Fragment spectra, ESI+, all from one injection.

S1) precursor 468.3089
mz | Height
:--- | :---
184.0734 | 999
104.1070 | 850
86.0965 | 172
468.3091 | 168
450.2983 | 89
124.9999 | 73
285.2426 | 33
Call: Level 3: LPC 14:0 | C22H46NO7P | [M+H]+. Elutes at 9.8 min.
Peak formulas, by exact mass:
86.0965 = C5H12N+
104.1070 = C5H14NO+
124.9999 = C2H6O4P+
184.0734 = C5H15NO4P+
450.2983 = C22H45NO6P+ (loss of H2O)
468.3091 = C22H47NO7P+ precursor

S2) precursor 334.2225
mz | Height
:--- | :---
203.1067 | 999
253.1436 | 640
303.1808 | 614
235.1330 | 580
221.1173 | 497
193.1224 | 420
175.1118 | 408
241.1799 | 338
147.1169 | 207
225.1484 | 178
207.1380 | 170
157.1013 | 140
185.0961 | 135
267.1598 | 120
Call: Ion C16H32NO6+, likely [M+NH4]+ of C16H28O6; structure open. Elutes at 9.8 min.
Peak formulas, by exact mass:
147.1169 = C11H15+
157.1013 = C12H13+
175.1118 = C12H15O+
203.1067 = C13H15O2+
207.1380 = C13H19O2+
221.1173 = C13H17O3+
225.1484 = C13H21O3+
235.1330 = C14H19O3+ (loss of C2H13NO3)
241.1799 = C14H25O3+ (loss of C2H7NO3)
253.1436 = C14H21O4+ (loss of C2H11NO2)
267.1598 = C15H23O4+ (loss of CH9NO2)
303.1808 = C15H27O6+ (loss of CH5N)

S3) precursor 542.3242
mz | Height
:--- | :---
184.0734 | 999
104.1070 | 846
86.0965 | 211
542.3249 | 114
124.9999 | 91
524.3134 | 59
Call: lysophosphatidylcholine; LPC 20:5; C28H48NO7P; [M+H]+. Elutes at 9.9 min.
Peak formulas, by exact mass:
86.0965 = C5H12N+
104.1070 = C5H14NO+
124.9999 = C2H6O4P+
184.0734 = C5H15NO4P+
524.3134 = C28H47NO6P+ (loss of H2O)
542.3249 = C28H49NO7P+ precursor

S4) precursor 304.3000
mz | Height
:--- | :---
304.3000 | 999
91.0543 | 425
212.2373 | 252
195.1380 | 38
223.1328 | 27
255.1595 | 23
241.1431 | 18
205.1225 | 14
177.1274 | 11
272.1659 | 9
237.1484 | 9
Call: [M]+ of C21H38N: Benzododecinium, CCCCCCCCCCCC[N+](C)(C)Cc1ccccc1, or an isomer much like it. Elutes at 9.9 min.
Peak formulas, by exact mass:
91.0543 = C7H7+
212.2373 = C14H30N+ (loss of C7H8)
304.3000 = C21H38N+ precursor
Chance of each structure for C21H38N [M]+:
Benzododecinium, CCCCCCCCCCCC[N+](C)(C)Cc1ccccc1, p=95%
not listed, p=5%

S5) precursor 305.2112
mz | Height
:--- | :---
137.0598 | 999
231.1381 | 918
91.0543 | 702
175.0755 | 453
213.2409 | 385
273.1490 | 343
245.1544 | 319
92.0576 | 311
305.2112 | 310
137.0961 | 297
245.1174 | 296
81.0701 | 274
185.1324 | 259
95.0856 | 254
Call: The ion is C19H29O3+. Elutes at 9.9 min.
Peak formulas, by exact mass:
81.0701 = C6H9+
91.0543 = C7H7+
95.0856 = C7H11+
137.0598 = C8H9O2+
137.0961 = C9H13O+
175.0755 = C11H11O2+
185.1324 = C14H17+
231.1381 = C15H19O2+ (loss of C4H10O)
245.1544 = C16H21O2+ (loss of C3H8O)
305.2112 = C19H29O3+ precursor

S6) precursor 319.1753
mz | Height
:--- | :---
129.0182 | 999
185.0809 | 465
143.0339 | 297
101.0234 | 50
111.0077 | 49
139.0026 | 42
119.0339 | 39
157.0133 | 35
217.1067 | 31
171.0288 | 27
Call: Ion C15H27O7+, likely [M+H]+ of C15H26O7; structure open. Likely class: Carboxylic acids and derivatives. Elutes at 9.9 min.
Peak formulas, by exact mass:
101.0234 = C4H5O3+
111.0077 = C5H3O3+
129.0182 = C5H5O4+
143.0339 = C6H7O4+
185.0809 = C9H13O4+
Chance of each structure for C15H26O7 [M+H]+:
CCCCOC(=O)CC(O)(CC(=O)OCCCC)C(=O)OC (in silico), p=12%
CCCCOC(=O)CC(O)(CC(=O)OC)C(=O)OCCCC (in silico), p=7%
CCCCOC(CC(=O)OC)(CC(=O)OCCC)C(=O)OC, p=3%
not listed, p=78%

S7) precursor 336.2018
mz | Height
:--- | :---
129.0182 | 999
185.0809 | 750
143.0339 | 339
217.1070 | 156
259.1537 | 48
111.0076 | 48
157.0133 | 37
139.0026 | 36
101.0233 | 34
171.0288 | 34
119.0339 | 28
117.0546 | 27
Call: Ion C15H30NO7+, likely [M+NH4]+ of C15H26O7; structure open. Elutes at 9.9 min.
Peak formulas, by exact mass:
111.0076 = C5H3O3+
129.0182 = C5H5O4+
143.0339 = C6H7O4+
217.1070 = C10H17O5+
259.1537 = C13H23O5+ (loss of C2H7NO2)
Chance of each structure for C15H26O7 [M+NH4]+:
CCCCOC(=O)CC(O)(CC(=O)OCCCC)C(=O)OC (in silico), p=8%
CCCCOC(=O)CC(O)(CC(=O)OC)C(=O)OCCCC (in silico), p=4%
not listed, p=88%

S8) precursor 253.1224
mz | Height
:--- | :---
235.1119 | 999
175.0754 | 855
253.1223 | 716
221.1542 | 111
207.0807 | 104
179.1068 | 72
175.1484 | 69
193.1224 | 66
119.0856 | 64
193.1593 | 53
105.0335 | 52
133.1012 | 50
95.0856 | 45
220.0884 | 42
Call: Ion C17H17O2+, likely [M+H]+ of C17H16O2; structure open. Elutes at 9.9 min.
Peak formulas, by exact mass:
95.0856 = C7H11+
105.0335 = C7H5O+
119.0856 = C9H11+
133.1012 = C10H13+
175.0754 = C11H11O2+ (loss of C6H6)
207.0807 = C15H11O+ (loss of C2H6O)
235.1119 = C17H15O+ (loss of H2O)
253.1223 = C17H17O2+ precursor

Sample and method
Source given for the study: environmental samples
Instrument: Q Exactive
Study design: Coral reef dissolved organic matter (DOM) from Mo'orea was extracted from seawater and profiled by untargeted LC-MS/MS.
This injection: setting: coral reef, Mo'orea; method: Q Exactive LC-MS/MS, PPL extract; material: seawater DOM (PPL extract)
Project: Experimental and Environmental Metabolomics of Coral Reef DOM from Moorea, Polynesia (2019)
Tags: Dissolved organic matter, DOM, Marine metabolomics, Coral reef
